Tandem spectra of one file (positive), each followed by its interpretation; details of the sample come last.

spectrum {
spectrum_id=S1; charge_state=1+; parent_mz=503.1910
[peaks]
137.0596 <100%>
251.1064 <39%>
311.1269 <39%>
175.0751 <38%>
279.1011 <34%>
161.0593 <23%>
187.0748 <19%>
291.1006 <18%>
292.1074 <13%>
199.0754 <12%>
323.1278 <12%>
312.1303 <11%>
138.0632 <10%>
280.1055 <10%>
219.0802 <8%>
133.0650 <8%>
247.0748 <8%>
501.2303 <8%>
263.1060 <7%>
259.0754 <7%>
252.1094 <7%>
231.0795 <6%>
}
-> Dehydrodiconiferyl alcohol 4-O-beta-D-glucopyranoside, C26H32O11, [M+H-H2O]+, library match (level 2). SMILES COc1cc(C2Oc3c(OC)cc(C=CCO)cc3C2CO)ccc1OC1OC(CO)C(O)C(O)C1O Isomers are not excluded. (Phenylpropanoids and polyketides > 2-arylbenzofuran flavonoids). RT 3.8 min.

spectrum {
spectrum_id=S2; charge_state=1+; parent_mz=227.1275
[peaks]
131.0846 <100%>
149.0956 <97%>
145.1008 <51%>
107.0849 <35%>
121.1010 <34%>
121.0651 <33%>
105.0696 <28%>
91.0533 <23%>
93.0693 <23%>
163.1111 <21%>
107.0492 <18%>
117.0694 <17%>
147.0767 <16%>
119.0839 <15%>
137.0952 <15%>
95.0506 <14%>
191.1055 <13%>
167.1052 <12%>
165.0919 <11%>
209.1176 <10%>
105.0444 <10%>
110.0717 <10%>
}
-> 12-hydroxyjasmonic acid, C12H18O4, [M+H]+, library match (level 2). SMILES O=C(O)CC1CCC(=O)C1CC=CCCO. (Lipids and lipid-like molecules / Fatty Acyls). RT 3.2 min.

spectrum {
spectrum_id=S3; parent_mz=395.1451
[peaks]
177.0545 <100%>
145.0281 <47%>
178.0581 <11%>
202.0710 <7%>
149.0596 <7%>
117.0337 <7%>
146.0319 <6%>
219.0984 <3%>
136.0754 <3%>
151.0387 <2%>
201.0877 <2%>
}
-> Unassigned. RT 3.4 min.

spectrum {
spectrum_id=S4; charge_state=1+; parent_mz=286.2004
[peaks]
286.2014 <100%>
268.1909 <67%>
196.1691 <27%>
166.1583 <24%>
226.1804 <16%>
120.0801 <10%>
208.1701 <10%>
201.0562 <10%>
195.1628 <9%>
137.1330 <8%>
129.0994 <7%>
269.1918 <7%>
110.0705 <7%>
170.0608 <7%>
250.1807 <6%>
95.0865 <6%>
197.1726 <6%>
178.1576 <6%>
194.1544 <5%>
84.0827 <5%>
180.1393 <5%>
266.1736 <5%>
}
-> Ion formula C15H28NO4+; adduct and structure open. RT 3.4 min.

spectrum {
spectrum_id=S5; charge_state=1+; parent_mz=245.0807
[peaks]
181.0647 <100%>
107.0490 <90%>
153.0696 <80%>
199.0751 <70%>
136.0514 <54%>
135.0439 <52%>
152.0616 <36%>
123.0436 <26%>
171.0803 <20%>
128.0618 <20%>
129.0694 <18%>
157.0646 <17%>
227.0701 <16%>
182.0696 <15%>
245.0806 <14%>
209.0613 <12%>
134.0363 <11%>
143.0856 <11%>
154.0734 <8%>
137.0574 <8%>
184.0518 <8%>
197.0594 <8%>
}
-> Ion formula C14H13O4+; adduct and structure open. RT 3.8 min.

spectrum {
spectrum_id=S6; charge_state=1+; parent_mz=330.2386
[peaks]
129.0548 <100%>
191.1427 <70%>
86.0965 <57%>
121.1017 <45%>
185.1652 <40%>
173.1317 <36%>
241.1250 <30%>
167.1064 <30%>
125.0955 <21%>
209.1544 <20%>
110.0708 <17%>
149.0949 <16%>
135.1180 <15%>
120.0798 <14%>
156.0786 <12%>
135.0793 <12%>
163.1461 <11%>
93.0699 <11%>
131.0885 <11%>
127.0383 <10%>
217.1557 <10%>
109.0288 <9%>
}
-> Likely formula C16H31N3O4 ([M+H]+, ion C16H32N3O4+). RT 3.2 min.
Candidates for C16H31N3O4 [M+H]+, with the chance of each: Leu-Val-Val, CC(C)CC(N)C(=O)NC(C(=O)NC(C(=O)O)C(C)C)C(C)C (0.11) | not listed (0.89)

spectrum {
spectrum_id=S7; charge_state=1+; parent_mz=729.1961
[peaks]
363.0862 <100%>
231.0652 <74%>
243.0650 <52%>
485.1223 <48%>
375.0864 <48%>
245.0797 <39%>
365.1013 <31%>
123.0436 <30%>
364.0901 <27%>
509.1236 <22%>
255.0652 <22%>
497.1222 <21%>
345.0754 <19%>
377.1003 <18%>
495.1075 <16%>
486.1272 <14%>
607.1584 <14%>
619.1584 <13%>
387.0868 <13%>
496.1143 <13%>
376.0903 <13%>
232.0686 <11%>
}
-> Likely formula C42H32O12 ([M+H]+, ion C42H33O12+). Class: 2-arylbenzofuran flavonoids. RT 3.9 min.

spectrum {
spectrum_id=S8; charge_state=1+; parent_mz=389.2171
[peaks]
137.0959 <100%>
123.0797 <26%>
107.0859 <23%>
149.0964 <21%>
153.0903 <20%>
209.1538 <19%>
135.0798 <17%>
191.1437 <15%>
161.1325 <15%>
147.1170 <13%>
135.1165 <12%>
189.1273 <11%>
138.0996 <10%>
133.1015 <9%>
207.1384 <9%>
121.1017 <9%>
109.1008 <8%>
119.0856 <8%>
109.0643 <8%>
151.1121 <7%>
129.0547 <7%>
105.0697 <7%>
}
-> Likely formula C19H32O8 ([M+H]+, ion C19H33O8+). RT 3.6 min.

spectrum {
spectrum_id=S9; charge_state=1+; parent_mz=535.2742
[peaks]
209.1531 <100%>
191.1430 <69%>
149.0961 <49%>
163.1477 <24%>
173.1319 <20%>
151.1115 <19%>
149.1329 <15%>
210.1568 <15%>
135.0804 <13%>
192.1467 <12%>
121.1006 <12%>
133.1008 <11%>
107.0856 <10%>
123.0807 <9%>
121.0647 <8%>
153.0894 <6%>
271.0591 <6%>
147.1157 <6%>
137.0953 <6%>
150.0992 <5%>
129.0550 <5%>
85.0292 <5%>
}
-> Likely formula C25H42O12 ([M+H]+, ion C25H43O12+). Class: Fatty Acyls. RT 3.7 min.
Candidates for C25H42O12 [M+H]+, with the chance of each: 7,8-Dihydrovomifoliol 9-[rhamnosyl-(1->6)-glucoside], CC1=CC(=O)CC(C)(C)C1(O)CCC(C)OC1OC(COC2OC(C)C(O)C(O)C2O)C(O)C(O)C1O (0.06) | CC1=CC(=O)C(O)C(C)(C)C1CCC(C)OC1OC(COC2OC(C)C(O)C(O)C2O)C(O)C(O)C1O (0.05) | not listed (0.89)

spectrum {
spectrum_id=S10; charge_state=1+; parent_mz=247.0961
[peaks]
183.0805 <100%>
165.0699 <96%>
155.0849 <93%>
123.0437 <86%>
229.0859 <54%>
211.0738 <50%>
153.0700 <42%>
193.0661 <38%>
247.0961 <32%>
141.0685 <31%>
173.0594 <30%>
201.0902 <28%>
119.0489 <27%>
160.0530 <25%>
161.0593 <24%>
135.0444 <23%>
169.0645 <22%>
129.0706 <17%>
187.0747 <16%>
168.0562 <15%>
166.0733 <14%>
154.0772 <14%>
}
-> Likely formula C14H14O4 ([M+H]+, ion C14H15O4+). RT 3.5 min.

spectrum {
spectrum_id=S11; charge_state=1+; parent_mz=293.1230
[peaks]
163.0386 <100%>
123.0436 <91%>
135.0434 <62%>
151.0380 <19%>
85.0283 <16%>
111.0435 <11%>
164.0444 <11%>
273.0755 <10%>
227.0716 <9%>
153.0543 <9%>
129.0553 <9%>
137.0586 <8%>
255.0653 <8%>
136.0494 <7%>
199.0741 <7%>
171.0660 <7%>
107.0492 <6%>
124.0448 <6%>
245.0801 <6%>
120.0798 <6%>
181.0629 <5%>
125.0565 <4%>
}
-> Ion formula C12H21O8+; adduct and structure open. RT 3.3 min.

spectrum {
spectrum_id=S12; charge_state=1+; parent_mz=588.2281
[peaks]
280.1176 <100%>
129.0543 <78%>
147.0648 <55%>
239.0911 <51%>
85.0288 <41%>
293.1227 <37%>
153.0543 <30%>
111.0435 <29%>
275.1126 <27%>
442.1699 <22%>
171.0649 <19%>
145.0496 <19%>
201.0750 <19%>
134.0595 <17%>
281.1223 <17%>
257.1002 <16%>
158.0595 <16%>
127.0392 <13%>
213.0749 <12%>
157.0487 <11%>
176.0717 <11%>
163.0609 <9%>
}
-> Likely formula C26H37NO14 ([M+H]+, ion C26H38NO14+). RT 3.3 min.

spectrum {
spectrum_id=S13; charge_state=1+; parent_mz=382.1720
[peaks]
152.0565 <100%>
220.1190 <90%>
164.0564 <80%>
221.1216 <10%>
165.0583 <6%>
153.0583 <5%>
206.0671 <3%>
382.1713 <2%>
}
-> Likely formula C16H23N5O6 ([M+H]+, ion C16H24N5O6+). RT 3.3 min.

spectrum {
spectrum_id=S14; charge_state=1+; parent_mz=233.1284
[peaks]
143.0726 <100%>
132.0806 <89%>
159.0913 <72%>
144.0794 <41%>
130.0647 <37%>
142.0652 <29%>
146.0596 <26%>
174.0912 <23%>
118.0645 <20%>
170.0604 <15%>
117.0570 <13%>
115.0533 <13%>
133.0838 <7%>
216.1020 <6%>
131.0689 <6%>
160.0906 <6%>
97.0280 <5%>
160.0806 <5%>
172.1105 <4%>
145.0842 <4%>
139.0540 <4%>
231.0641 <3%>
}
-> Tryptophan ethyl ester, C13H16N2O2, [M+H]+, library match (level 2). SMILES c1(CC(N)C(=O)OCC)c[nH]c2ccccc12. (Organic acids and derivatives / Carboxylic acids and derivatives). RT 3.7 min.

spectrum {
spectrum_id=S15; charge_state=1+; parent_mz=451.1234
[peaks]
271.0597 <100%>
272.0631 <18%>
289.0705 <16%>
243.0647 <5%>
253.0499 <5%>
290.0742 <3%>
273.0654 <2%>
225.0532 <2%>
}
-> Likely formula C21H22O11 ([M+H]+, ion C21H23O11+). RT 3.5 min.

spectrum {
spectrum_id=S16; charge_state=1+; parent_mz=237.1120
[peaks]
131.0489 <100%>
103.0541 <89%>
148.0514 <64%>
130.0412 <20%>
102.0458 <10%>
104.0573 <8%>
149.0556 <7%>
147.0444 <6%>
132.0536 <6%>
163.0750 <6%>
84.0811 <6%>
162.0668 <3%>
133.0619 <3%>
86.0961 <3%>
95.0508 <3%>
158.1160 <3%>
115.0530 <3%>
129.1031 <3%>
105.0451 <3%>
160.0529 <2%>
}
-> Ion formula C13H17O4+; adduct and structure open. RT 3.4 min.

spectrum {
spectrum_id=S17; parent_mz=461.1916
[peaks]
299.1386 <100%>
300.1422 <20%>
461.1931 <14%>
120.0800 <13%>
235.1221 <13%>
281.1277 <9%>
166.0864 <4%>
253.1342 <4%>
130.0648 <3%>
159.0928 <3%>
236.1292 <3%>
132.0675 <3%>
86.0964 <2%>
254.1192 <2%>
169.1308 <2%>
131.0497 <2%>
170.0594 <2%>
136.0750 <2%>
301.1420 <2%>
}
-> Unknown. RT 3.6 min.

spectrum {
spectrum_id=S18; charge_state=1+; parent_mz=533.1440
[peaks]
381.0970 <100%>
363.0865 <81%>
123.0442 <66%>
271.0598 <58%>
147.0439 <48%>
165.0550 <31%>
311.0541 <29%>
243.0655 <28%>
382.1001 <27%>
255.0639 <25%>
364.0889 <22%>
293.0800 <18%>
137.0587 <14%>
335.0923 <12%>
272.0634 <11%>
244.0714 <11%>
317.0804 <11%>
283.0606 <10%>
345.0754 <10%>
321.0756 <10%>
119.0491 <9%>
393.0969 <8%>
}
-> Likely formula C29H24O10 ([M+H]+, ion C29H25O10+). RT 3.8 min.
Candidates for C29H24O10 [M+H]+, with the chance of each: Oc1cc(O)cc(C2c3c(O)cc4c(c3OC2c2ccc(O)c(O)c2)CC(O)C(c2ccc(O)c(O)c2)O4)c1 (in silico) (0.05) | jezonocinol A, Oc1cc(O)cc(C2c3c(cc(O)c4c3OC(c3ccc(O)c(O)c3)C(O)C4)OC2c2ccc(O)c(O)c2)c1 (0.04) | Oc1cc(O)cc(C2c3c(cc4c(c3O)CC(O)C(c3ccc(O)c(O)c3)O4)OC2c2ccc(O)c(O)c2)c1 (in silico) (0.04) | not listed (0.87)

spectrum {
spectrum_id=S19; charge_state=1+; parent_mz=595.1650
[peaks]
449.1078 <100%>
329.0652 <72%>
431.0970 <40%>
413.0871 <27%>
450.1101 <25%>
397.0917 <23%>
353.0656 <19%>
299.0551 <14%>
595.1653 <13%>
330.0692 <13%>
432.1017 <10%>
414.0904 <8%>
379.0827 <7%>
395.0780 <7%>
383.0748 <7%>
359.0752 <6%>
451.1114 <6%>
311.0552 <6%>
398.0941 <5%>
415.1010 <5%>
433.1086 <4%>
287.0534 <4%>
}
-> Ion formula C27H31O15+; adduct and structure open. Class: Flavonoids. RT 3.6 min.

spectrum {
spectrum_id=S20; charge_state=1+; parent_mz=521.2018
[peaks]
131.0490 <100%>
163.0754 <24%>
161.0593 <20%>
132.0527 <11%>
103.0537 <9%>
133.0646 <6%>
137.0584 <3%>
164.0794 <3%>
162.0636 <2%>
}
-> Ion formula C26H33O11+; adduct and structure open. RT 3.3 min.

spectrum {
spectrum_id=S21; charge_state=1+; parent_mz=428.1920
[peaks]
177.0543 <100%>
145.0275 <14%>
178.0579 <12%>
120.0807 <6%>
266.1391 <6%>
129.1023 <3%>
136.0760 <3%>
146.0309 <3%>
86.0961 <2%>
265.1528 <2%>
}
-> Ion formula C20H30NO9+; adduct and structure open. RT 3.4 min.

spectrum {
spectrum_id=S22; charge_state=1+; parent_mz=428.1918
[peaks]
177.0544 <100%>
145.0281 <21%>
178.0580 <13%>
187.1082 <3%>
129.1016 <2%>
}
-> Ion formula C20H30NO9+; adduct and structure open. RT 3.0 min.

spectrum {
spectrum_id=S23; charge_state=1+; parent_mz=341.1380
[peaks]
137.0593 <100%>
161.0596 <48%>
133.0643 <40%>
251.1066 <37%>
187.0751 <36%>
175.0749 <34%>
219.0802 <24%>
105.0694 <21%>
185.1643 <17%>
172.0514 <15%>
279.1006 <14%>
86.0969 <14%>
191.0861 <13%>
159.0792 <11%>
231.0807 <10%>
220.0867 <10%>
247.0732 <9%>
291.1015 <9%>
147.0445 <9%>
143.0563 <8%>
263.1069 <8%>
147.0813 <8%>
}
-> The ion is best explained as C20H21O5+. RT 3.8 min.

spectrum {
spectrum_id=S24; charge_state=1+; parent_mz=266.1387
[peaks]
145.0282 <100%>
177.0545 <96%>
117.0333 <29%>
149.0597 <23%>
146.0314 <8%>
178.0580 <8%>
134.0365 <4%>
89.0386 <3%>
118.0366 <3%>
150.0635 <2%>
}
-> Ion formula C14H20NO4+; adduct and structure open. Class: Cinnamic acids and derivatives. RT 3.6 min.

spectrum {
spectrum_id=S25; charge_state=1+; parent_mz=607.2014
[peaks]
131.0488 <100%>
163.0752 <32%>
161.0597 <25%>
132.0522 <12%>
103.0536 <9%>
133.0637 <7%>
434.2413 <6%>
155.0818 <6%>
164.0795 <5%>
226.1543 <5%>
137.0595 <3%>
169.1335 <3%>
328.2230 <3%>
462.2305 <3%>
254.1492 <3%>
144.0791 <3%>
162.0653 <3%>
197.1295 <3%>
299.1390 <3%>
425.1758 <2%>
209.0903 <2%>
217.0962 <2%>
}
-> Ion formula C29H35O14+; adduct and structure open. RT 3.6 min.

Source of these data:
Source given for the study: food metagenome
MS platform: maXis
Material: Frederick (purple) passion fruit
Method: dilution 1x
Study: GFOP - subsets - Qemistree
Tags: food, global foodomics
